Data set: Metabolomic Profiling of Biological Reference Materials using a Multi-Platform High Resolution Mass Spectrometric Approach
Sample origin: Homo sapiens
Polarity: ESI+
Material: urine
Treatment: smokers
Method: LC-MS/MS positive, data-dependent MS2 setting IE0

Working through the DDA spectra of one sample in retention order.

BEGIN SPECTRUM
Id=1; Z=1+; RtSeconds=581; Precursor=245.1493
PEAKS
71.0855;6 (C5H11+ (*CCCCC))
83.0603;9 (C4H7N2+ (C7H14O4 lost))
84.0443;15 (C4H6NO+ (C7H15NO3 lost))
99.0803;9 (C6H11O+ (*C(=O)CCCCC))
101.0709;9 (C4H9N2O+ (C7H12O3 lost))
116.1069;12 (C6H14NO+ (*NC(=O)CCCCC))
129.0658;38 (C5H9N2O2+ (C6H12O2 lost))
130.0498;100 (C5H8NO3+ (*C(CCC(N)=O)C(=O)O))
147.0763;43 (C5H11N2O3+ (*NC(CCC(N)=O)C(=O)O))
245.1501;3 (C11H21N2O4+ precursor)
END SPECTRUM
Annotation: [M+H]+ of C11H20N2O4; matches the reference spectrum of CCCCCC(=O)NC(CCC(N)=O)C(=O)O.

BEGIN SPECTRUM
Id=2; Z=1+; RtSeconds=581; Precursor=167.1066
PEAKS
57.0338;20 (C3H5O+ (C7H10O lost))
79.0542;18 (C6H7+ (C4H8O2 lost))
93.0698;23 (C7H9+ (C3H6O2 lost))
95.0491;9 (C6H7O+ (C4H8O lost))
105.0698;20 (C8H9+ (C2H6O2 lost))
107.0855;100 (C8H11+ (C2H4O2 lost))
121.1011;38 (C9H13+ (CH2O2 lost))
131.0855;9 (C10H11+ (2 H2O lost))
149.0960;87 (C10H13O+ (H2O lost))
167.1065;43 (C10H15O2+ precursor)
END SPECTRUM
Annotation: Ion formula C10H15O2+; adduct and structure open.

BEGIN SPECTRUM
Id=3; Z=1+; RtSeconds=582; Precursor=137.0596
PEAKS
67.0543;8 (C5H7+ (C3H2O2 lost))
79.0542;13 (C6H7+ (C2H2O2 lost))
81.0699;67 (C6H9+ (C2O2 lost))
91.0542;36 (C7H7+ (CH2O2 lost))
93.0699;8 (C7H9+ (CO2 lost))
95.0491;6 (C6H7O+ (C2H2O lost))
95.0854;16
109.0648;100 (C7H9O+ (CO lost))
119.0491;24 (C8H7O+ (H2O lost))
137.0597;55 (C8H9O2+ precursor)
END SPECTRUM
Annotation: Ion formula C8H9O2+; adduct and structure open. Possibly formed in the source.

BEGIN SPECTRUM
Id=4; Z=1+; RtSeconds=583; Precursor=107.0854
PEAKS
53.0389;8 (C4H5+ (C4H6 lost))
65.0387;6 (C5H5+ (C3H6 lost))
67.0544;7 (C5H7+ (C3H4 lost))
79.0542;100 (C6H7+ (C2H4 lost))
91.0542;63 (C7H7+ (CH4 lost))
95.0491;14
105.0447;4
105.0699;28
107.0854;77 (C8H11+ precursor)
END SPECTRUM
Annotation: Ion formula C8H11+; adduct and structure open.

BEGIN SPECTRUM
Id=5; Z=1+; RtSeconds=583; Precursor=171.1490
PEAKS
55.0546;3 (C4H7+ (C5H12N2O lost))
71.0491;2 (C4H7O+ (C5H12N2 lost))
72.0444;26 (C3H6NO+ (C6H13N lost))
83.0855;7 (C6H11+ (C3H8N2O lost))
84.0444;11 (C4H6NO+ (C5H13N lost))
89.0709;47 (C3H9N2O+ (C6H10 lost))
126.1276;3 (C8H16N+ (CH3NO lost))
130.0499;15
143.0859;2
171.1491;100 (C9H19N2O+ precursor)
END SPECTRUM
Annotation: Ion C9H19N2O+, likely [M+H]+ of C9H18N2O; structure open.
Candidates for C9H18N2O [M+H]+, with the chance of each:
- 3-Cyclohexyl-1,1-dimethylurea, CN(C)C(=O)NC1CCCCC1: 0.11
- not listed: 0.89

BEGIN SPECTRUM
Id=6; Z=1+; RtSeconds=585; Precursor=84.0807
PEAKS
56.0498;100 (C3H6N+ (C2H4 lost))
57.9586;15
62.0543;15
84.0806;66 (C5H10N+ precursor)
END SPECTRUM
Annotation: Ion C5H10N+, likely [M+H]+ of C5H9N; structure open.
Candidates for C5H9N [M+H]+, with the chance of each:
- Pentanenitrile, CCCCC#N: 0.33
- 2-Methylbutyronitrile, CCC(C)C#N: 0.06
- 1-methyl-1-azaspiro[2.2]pentane, CN1CC12CC2: 0.03
- not listed: 0.58

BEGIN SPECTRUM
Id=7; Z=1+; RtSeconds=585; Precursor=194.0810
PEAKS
76.0393;92 (C2H6NO2+ (C8H6O lost))
91.0542;100 (C7H7+ benzyl/tropylium)
134.1048;4
176.0708;5 (C10H10NO2+ (H2O lost))
194.0800;14 (C10H12NO3+ precursor)
END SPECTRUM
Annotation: Phenylacetylglycine, O=C(O)CNC(=O)Cc1ccccc1; C10H11NO3, [M+H]+. No standard was run. Class: Carboxylic acids and derivatives.
Candidates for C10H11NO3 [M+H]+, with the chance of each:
- Phenylacetylglycine, O=C(O)CNC(=O)Cc1ccccc1: 0.92
- not listed: 0.08

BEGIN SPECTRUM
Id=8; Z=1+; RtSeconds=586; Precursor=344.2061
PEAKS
60.0811;8 (C3H10N+)
85.0283;19 (C4H5O2+)
119.0855;11 (C9H11+)
137.0961;22 (C9H13O+)
165.0909;16 (C10H13O2+ (C7H17NO4 lost))
183.1017;10 (C10H15O3+ (C7H15NO3 lost))
201.1120;15 (C10H17O4+ (C7H13NO2 lost))
267.1221;7 (C14H19O5+ (C3H11NO lost))
285.1324;8 (C14H21O6+ (C3H9N lost))
344.2063;100 (C17H30NO6+ precursor)
END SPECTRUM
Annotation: [M+H]+ of CAR 10:2;O2, C17H29NO6 (rule-based lipid annotation).

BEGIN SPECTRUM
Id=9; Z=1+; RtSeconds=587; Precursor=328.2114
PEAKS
60.0810;10 (C3H10N+)
85.0284;23 (C4H5O2+)
107.0855;30 (C8H11+)
121.1011;6 (C9H13+)
141.1022;13
149.0961;11 (C10H13O+ (C7H17NO4 lost))
157.0493;5 (C7H9O4+ (C10H21NO lost))
167.1064;8 (C10H15O2+ (C7H15NO3 lost))
169.0971;17
328.2116;100 (C17H30NO5+ precursor)
END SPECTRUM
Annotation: Level 3: CAR 10:2;O | C17H29NO5 | [M+H]+.

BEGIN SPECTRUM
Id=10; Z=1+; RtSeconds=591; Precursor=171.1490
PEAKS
55.0545;4 (C4H7+ (C5H12N2O lost))
71.0492;16 (C4H7O+ (C5H12N2 lost))
72.0444;26 (C3H6NO+ (C6H13N lost))
83.0855;8 (C6H11+ (C3H8N2O lost))
84.0444;10 (C4H6NO+ (C5H13N lost))
89.0709;55 (C3H9N2O+ (C6H10 lost))
111.0806;7 (C7H11O+ (C2H8N2 lost))
130.0499;14
153.0912;3
171.1491;100 (C9H19N2O+ precursor)
END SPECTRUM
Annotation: Ion C9H19N2O+, likely [M+H]+ of C9H18N2O; structure open.
Candidates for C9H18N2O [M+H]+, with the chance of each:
- 3-Cyclohexyl-1,1-dimethylurea, CN(C)C(=O)NC1CCCCC1: 0.11
- not listed: 0.89

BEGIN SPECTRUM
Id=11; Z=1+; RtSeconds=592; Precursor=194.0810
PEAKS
76.0392;2
91.0542;2 (C7H7+ (C3H5NO3 lost))
119.0490;6 (C8H7O+ (C2H5NO2 lost))
134.0596;5 (C8H8NO+ (C2H4O2 lost))
134.1045;3
135.0439;2 (C8H7O2+ (C2H5NO lost))
148.0751;4 (C9H10NO+ (CH2O2 lost))
152.0704;3 (C8H10NO2+ (C2H2O lost))
176.0704;47 (C10H10NO2+ (H2O lost))
194.0810;100 (C10H12NO3+ precursor)
END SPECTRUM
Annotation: Ion C10H12NO3+, likely [M+H]+ of C10H11NO3; structure open.

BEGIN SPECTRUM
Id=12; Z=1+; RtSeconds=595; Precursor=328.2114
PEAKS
57.0338;6 (C3H5O+)
60.0810;9 (C3H10N+)
85.0284;15 (C4H5O2+)
121.1009;7 (C9H13+)
123.1169;6 (C9H15+)
139.1119;8 (C9H15O+ (C8H15NO4 lost))
149.0960;14 (C10H13O+ (C7H17NO4 lost))
167.1066;22 (C10H15O2+ (C7H15NO3 lost))
269.1385;6 (C14H21O5+ (C3H9N lost))
328.2113;100 (C17H30NO5+ precursor)
END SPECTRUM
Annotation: [M+H]+ of CAR 10:2;O, C17H29NO5 (rule-based lipid annotation).

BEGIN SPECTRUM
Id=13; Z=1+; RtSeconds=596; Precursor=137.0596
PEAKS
67.0543;18 (C5H7+ (C3H2O2 lost))
79.0542;33 (C6H7+ (C2H2O2 lost))
81.0334;9 (C5H5O+ (C3H4O lost))
81.0698;62 (C6H9+ (C2O2 lost))
91.0541;18 (C7H7+ (CH2O2 lost))
95.0490;14 (C6H7O+ (C2H2O lost))
95.0854;14
109.0647;27 (C7H9O+ (CO lost))
119.0490;7 (C8H7O+ (H2O lost))
137.0596;100 (C8H9O2+ precursor)
END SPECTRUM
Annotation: Ion formula C8H9O2+; adduct and structure open.

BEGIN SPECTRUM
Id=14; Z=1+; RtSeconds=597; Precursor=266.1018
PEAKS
84.0443;12 (C4H6NO+ (C9H10O4 lost))
90.0913;10
91.0542;22 (C7H7+ benzyl/tropylium)
102.0548;18 (C4H8NO2+ (C9H8O3 lost))
120.0809;4
130.0498;100 (C5H8NO3+ (C8H8O2 lost))
148.0603;43 (C5H10NO4+ (*NC(CCC(=O)O)C(=O)O))
220.0967;4 (C12H14NO3+ (CH2O2 lost))
248.0924;5
266.1040;5 (C13H16NO5+ precursor)
END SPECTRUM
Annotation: C13H15NO5, seen as [M+H]+. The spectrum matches N-Phenylacetylglutamic acid, O=C(O)CCC(NC(=O)Cc1ccccc1)C(=O)O (MSI level 2). Class: Organic acids and derivatives > Carboxylic acids and derivatives.

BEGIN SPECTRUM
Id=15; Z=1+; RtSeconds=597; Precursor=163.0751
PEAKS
55.0181;5 (C3H3O+ (C7H8O lost))
79.0542;13 (C6H7+ (C4H4O2 lost))
83.0126;8 (C4H3O2+ (C6H8 lost))
91.0541;7 (C7H7+ (C3H4O2 lost))
93.0698;6 (C7H9+ (C3H2O2 lost))
107.0854;36 (C8H11+ (C2O2 lost))
117.0697;10 (C9H9+ (CH2O2 lost))
135.0803;70 (C9H11O+ (CO lost))
139.9819;5
163.0751;100 (C10H11O2+ precursor)
END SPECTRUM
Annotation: Ion formula C10H11O2+; adduct and structure open.

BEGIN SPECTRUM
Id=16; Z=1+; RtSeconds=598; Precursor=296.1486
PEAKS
60.0810;5 (C3H10N+)
85.0283;97 (C4H5O2+)
135.0439;39 (C8H7O2+ (C7H15NO3 lost))
153.0545;36 (C8H9O3+ (C7H13NO2 lost))
237.0753;100 (C12H13O5+ (C3H9N lost))
296.1487;57 (C15H22NO5+ precursor)
END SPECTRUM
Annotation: Ion formula C15H22NO5+; adduct and structure open.

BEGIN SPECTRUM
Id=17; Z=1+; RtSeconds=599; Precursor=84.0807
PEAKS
56.0497;100 (C3H6N+ (C2H4 lost))
72.0281;24
72.9432;24
73.0298;19
84.0807;71 (C5H10N+ precursor)
END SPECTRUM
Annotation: Ion C5H10N+, likely [M+H]+ of C5H9N; structure open.
Candidates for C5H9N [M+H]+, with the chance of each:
- Pentanenitrile, CCCCC#N: 0.33
- 2-Methylbutyronitrile, CCC(C)C#N: 0.06
- 1-methyl-1-azaspiro[2.2]pentane, CN1CC12CC2: 0.04
- not listed: 0.57

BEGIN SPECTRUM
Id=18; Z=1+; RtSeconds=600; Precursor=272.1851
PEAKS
60.0810;10 (C3H10N+)
83.0854;9 (C6H11+ (C8H15NO4 lost))
85.0283;61 (C4H5O2+ (C10H21NO2 lost))
111.0804;4 (C7H11O+ (C7H15NO3 lost))
213.1118;34 (C11H17O4+ (C3H9N lost))
272.1852;100 (C14H26NO4+ precursor)
END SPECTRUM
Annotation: acylcarnitine; CAR 7:1; C14H25NO4; [M+H]+.

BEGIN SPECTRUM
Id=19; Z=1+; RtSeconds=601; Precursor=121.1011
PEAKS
55.0181;9
65.0386;12 (C5H5+ (C4H8 lost))
67.0544;9 (C5H7+ (C4H6 lost))
79.0542;36 (C6H7+ (C3H6 lost))
91.0542;28 (C7H7+ (C2H6 lost))
93.0698;100 (C7H9+ (C2H4 lost))
95.0491;13
103.0542;14
105.0698;28 (C8H9+ (CH4 lost))
121.1011;94 (C9H13+ precursor)
END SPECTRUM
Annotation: Ion formula C9H13+; adduct and structure open.

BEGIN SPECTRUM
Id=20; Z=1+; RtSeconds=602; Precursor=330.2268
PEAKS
60.0810;10 (C3H10N+)
85.0283;44 (C4H5O2+)
107.0490;2 (C7H7O+)
109.1012;7 (C8H13+)
123.1167;5 (C9H15+)
133.1011;6 (C10H13+ (C7H19NO5 lost))
151.1114;8 (C10H15O+ (C7H17NO4 lost))
169.1220;3 (C10H17O2+ (C7H15NO3 lost))
253.1429;11 (C14H21O4+ (C3H11NO lost))
330.2269;100 (C17H32NO5+ precursor)
END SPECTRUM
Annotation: Level 3: CAR 10:1;O | C17H31NO5 | [M+H]+.

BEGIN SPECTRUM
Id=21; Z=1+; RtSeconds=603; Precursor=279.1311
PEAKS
123.0529;3 (C4H8N2NaO+ (C8H12O3 lost))
149.0231;1 (C8H5O3+ (C4H15N2NaO lost))
151.0478;5 (C5H8N2NaO2+ (C7H12O2 lost))
152.0316;9 (C5H7NNaO3+ (C7H13NO lost))
169.0584;13 (C5H10N2NaO3+ (C7H10O lost))
234.1108;2 (C11H17NNaO3+ (CH3NO lost))
261.1172;1
261.1469;1
262.1045;13 (C12H17NNaO4+ (NH3 lost))
279.1312;100 (C12H20N2NaO4+ precursor)
END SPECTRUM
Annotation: Ion C12H20N2NaO4+, likely [M+Na]+ of C12H20N2O4; structure open. Class: Carboxylic acids and derivatives.
Candidates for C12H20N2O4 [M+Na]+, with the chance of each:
- 5-amino-2-(hept-2-enoylamino)-5-oxopentanoic acid, CCCCC=CC(=O)NC(CCC(N)=O)C(=O)O (in silico): 0.12
- N(2)-[(2E)-3-methylhex-2-enoyl]-glutamine, CCCC(C)=CC(=O)NC(CCC(N)=O)C(=O)O: 0.04
- not listed: 0.84

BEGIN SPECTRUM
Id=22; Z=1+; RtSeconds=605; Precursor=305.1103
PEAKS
123.0528;13 (C4H8N2NaO+ (C9H10O4 lost))
130.0651;8 (C9H8N+ (C4H10NNaO5 lost))
151.0478;2 (C5H8N2NaO2+ (C8H10O3 lost))
152.0317;3 (C5H7NNaO3+ (C8H11NO2 lost))
169.0584;3 (C5H10N2NaO3+ (C8H8O2 lost))
177.0522;3 (C8H10NaO3+ (C5H8N2O2 lost))
180.1020;4 (C10H14NO2+ (C3H4NNaO3 lost))
260.0891;4 (C12H15NNaO4+ (CH3NO lost))
288.0839;20 (C13H15NNaO5+ (NH3 lost))
305.1105;100 (C13H18N2NaO5+ precursor)
END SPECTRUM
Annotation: Ion C13H18N2NaO5+, likely [M+Na]+ of C13H18N2O5; structure open. Class: Carboxylic acids and derivatives.

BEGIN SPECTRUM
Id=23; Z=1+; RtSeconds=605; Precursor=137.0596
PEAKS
57.0337;5 (C3H5O+ (C5H4O lost))
67.0543;5 (C5H7+ (C3H2O2 lost))
81.0699;19 (C6H9+ (C2O2 lost))
91.0541;43 (C7H7+ (CH2O2 lost))
93.0698;4 (C7H9+ (CO2 lost))
95.0854;17
109.0647;21 (C7H9O+ (CO lost))
109.1012;4
119.0491;28 (C8H7O+ (H2O lost))
137.0597;100 (C8H9O2+ precursor)
END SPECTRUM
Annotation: Ion formula C8H9O2+; adduct and structure open.

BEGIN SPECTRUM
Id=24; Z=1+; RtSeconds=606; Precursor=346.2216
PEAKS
60.0810;8 (C3H10N+)
85.0283;19 (C4H5O2+)
139.1117;14 (C9H15O+)
157.1221;6 (C9H17O2+ (C8H15NO4 lost))
185.1162;5 (C10H17O3+ (C7H15NO3 lost))
203.1278;19 (C10H19O4+ (C7H13NO2 lost))
241.1431;31 (C13H21O4+ (C4H11NO2 lost))
287.1488;12 (C14H23O6+ (C3H9N lost))
305.1100;8
346.2219;100 (C17H32NO6+ precursor)
END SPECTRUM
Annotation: Lipid: CAR 10:1;O2 (C17H31NO6, [M+H]+).

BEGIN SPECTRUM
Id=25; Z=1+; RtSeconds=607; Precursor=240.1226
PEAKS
55.0545;4
83.0855;17 (C6H11+ (C6H7NO4 lost))
84.0444;9 (C4H6NO+ (C8H12O3 lost))
111.0805;24 (C7H11O+ (C5H7NO3 lost))
130.0499;100 (C5H8NO3+ (C7H10O lost))
240.1227;42 (C12H18NO4+ precursor)
END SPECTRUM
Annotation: Ion formula C12H18NO4+; adduct and structure open. Class: Carboxylic acids and derivatives.

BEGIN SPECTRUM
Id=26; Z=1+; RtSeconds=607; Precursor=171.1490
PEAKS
55.0545;2 (C4H7+ (C5H12N2O lost))
72.0444;27 (C3H6NO+ (C6H13N lost))
83.0855;8 (C6H11+ (C3H8N2O lost))
84.0443;5 (C4H6NO+ (C5H13N lost))
89.0709;55 (C3H9N2O+ (C6H10 lost))
130.0499;10
143.0856;4
148.0183;2
171.1492;100 (C9H19N2O+ precursor)
END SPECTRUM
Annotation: Ion C9H19N2O+, likely [M+H]+ of C9H18N2O; structure open.
Candidates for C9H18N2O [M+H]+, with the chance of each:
- 3-Cyclohexyl-1,1-dimethylurea, CN(C)C(=O)NC1CCCCC1: 0.11
- not listed: 0.89

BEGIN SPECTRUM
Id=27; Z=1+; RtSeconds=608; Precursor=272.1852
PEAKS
60.0810;8 (C3H10N+)
83.0855;3 (C6H11+ (C8H15NO4 lost))
85.0284;80 (C4H5O2+ (C10H21NO2 lost))
111.0804;12 (C7H11O+ (C7H15NO3 lost))
114.0659;3
129.0914;3 (C7H13O2+ (C7H13NO2 lost))
144.1019;3
157.0494;3
213.1120;45 (C11H17O4+ (C3H9N lost))
272.1853;100 (C14H26NO4+ precursor)
END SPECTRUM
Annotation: CAR 7:1, C14H25NO4, [M+H]+; acylcarnitine by its class-specific fragments.

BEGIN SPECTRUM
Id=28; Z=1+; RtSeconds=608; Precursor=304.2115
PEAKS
60.0810;10 (C3H10N+)
85.0284;56 (C4H5O2+)
103.0389;4 (C4H7O3+)
125.0960;6 (C8H13O+ (C7H17NO4 lost))
143.1066;3 (C8H15O2+ (C7H15NO3 lost))
144.1018;2 (C7H14NO2+ (C8H16O3 lost))
145.0495;14 (C6H9O4+ (C9H21NO lost))
227.1275;7 (C12H19O4+ (C3H11NO lost))
245.1382;7 (C12H21O5+ (C3H9N lost))
304.2115;100 (C15H30NO5+ precursor)
END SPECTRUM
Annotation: acylcarnitine; CAR 8:0;O; C15H29NO5; [M+H]+.

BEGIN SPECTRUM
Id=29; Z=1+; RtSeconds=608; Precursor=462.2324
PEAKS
60.0810;5 (C3H10N+)
85.0284;35 (C4H5O2+)
141.0186;3
227.1277;19 (C12H19O4+)
286.2010;100 (C15H28NO4+ (C6H8O6 lost))
462.2330;51 (C21H36NO10+ precursor)
END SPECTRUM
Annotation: Ion formula C21H36NO10+; adduct and structure open. Class: Fatty Acyls.

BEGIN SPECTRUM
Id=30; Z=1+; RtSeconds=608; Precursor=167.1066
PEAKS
79.0542;15 (C6H7+ (C4H8O2 lost))
84.9597;21
93.0698;25 (C7H9+ (C3H6O2 lost))
107.0855;67 (C8H11+ (C2H4O2 lost))
121.0648;16 (C8H9O+ (C2H6O lost))
121.1011;100 (C9H13+ (CH2O2 lost))
124.0511;16 (C7H8O2+•)
125.0708;14
149.0962;58 (C10H13O+ (H2O lost))
167.1062;56 (C10H15O2+ precursor)
END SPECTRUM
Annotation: Ion formula C10H15O2+; adduct and structure open.

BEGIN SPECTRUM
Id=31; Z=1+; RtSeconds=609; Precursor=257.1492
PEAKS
83.0854;14 (C6H11+ (C6H10N2O4 lost))
84.0444;11 (C4H6NO+ (C8H15NO3 lost))
101.0708;14 (C4H9N2O+ (C8H12O3 lost))
111.0804;23 (C7H11O+ (C5H10N2O3 lost))
128.1071;14 (C7H14NO+ (C5H7NO3 lost))
129.0658;32 (C5H9N2O2+ (C7H12O2 lost))
130.0498;98 (C5H8NO3+ (C7H13NO lost))
147.0764;53 (C5H11N2O3+ (C7H10O lost))
240.1227;30 (C12H18NO4+ (NH3 lost))
257.1493;100 (C12H21N2O4+ precursor)
END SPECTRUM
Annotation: Ion C12H21N2O4+, likely [M+H]+ of C12H20N2O4; structure open. Class: Carboxylic acids and derivatives.
Candidates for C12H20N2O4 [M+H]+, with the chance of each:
- N(2)-[(2E)-3-methylhex-2-enoyl]-glutamine, CCCC(C)=CC(=O)NC(CCC(N)=O)C(=O)O: 0.17
- 5-amino-2-(hept-2-enoylamino)-5-oxopentanoic acid, CCCCC=CC(=O)NC(CCC(N)=O)C(=O)O (in silico): 0.06
- not listed: 0.77

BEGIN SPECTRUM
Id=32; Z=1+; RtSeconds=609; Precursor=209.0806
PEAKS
149.0963;7
153.0548;9 (C8H9O3+ (C3H4O lost))
163.0747;7 (C10H11O2+ (CH2O2 lost))
163.1112;10
167.0702;100 (C9H11O3+ (C2H2O lost))
177.0547;8 (C10H9O3+ (CH4O lost))
179.0700;5 (C10H11O3+ (CH2O lost))
191.0701;84 (C11H11O3+ (H2O lost))
191.1062;14
209.0807;12 (C11H13O4+ precursor)
END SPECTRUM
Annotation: Ion formula C11H13O4+; adduct and structure open.

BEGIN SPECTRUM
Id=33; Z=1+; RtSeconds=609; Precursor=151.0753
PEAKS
67.0544;6 (C5H7+ (C4H4O2 lost))
81.0699;5 (C6H9+ (C3H2O2 lost))
91.0542;3 (C7H7+ (C2H4O2 lost))
95.0855;15 (C7H11+ (C2O2 lost))
105.0699;6 (C8H9+ (CH2O2 lost))
107.0856;3 (C8H11+ (CO2 lost))
109.1012;8
123.0804;20 (C8H11O+ (CO lost))
133.0648;4 (C9H9O+ (H2O lost))
151.0753;100 (C9H11O2+ precursor)
END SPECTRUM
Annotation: Ion formula C9H11O2+; adduct and structure open.

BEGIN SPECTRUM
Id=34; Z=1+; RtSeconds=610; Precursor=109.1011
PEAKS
53.0389;3
55.0545;6 (C4H7+ (C4H6 lost))
67.0543;81 (C5H7+ (C3H6 lost))
69.0699;3 (C5H9+ (C3H4 lost))
79.0543;12 (C6H7+ (C2H6 lost))
81.0698;44 (C6H9+ (C2H4 lost))
107.0854;4
109.1011;100 (C8H13+ precursor)
END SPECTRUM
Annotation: Ion formula C8H13+; adduct and structure open.

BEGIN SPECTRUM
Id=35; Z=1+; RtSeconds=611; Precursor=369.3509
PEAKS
81.0699;9 (C6H9+)
95.0855;16 (C7H11+)
109.1011;18 (C8H13+)
135.1168;23 (C10H15+)
147.1170;29 (C11H15+)
149.1328;9 (C11H17+)
161.1324;29 (C12H17+)
175.1479;12 (C13H19+ (C14H26 lost))
193.0840;20
369.3511;100 (C27H45+ precursor)
END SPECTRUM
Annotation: Ion formula C27H45+; adduct and structure open. Class: Steroids and steroid derivatives.

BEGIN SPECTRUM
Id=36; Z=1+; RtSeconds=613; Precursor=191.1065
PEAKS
91.0540;6 (C7H7+ (C5H8O2 lost))
107.0490;7 (C7H7O+ (C5H8O lost))
131.0856;27 (C10H11+ (C2H4O2 lost))
135.0441;6 (C8H7O2+ (C4H8 lost))
145.1011;42 (C11H13+ (CH2O2 lost))
149.0598;11 (C9H9O2+ (C3H6 lost))
163.0756;12 (C10H11O2+ (C2H4 lost))
163.1117;21 (C11H15O+ (CO lost))
173.0961;27 (C12H13O+ (H2O lost))
191.1064;100 (C12H15O2+ precursor)
END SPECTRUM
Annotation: Ion formula C12H15O2+; adduct and structure open.
Candidates, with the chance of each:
- CCC=Cc1oc(O)c2c1CCC=C2 as [M+H]+: 0.09
- O=C1CC2CCC(=O)C2CC=CCCO1 as [M+H-H2O]+: 0.05
- O=C(O)CCCCCCC1=CC=CC1=O as [M+H-H2O]+ (in silico): 0.04
- not listed: 0.82

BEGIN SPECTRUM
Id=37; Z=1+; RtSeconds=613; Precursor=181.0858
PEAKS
93.0699;8 (C7H9+ (C3H4O3 lost))
107.0857;9 (C8H11+ (C2H2O3 lost))
121.1011;31
124.0508;8 (C7H8O2+•)
135.0804;20 (C9H11O+ (CH2O2 lost))
135.1169;9
145.1013;7
163.0751;12 (C10H11O2+ (H2O lost))
163.1116;14
181.0861;100 (C10H13O3+ precursor)
END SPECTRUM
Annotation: Ion formula C10H13O3+; adduct and structure open.

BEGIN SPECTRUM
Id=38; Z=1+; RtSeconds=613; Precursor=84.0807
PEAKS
56.0498;100 (C3H6N+ (C2H4 lost))
56.0579;56
66.9124;23
80.1111;19
84.0807;80 (C5H10N+ precursor)
END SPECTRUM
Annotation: Ion formula C5H10N+; adduct and structure open. Possibly formed in the source.
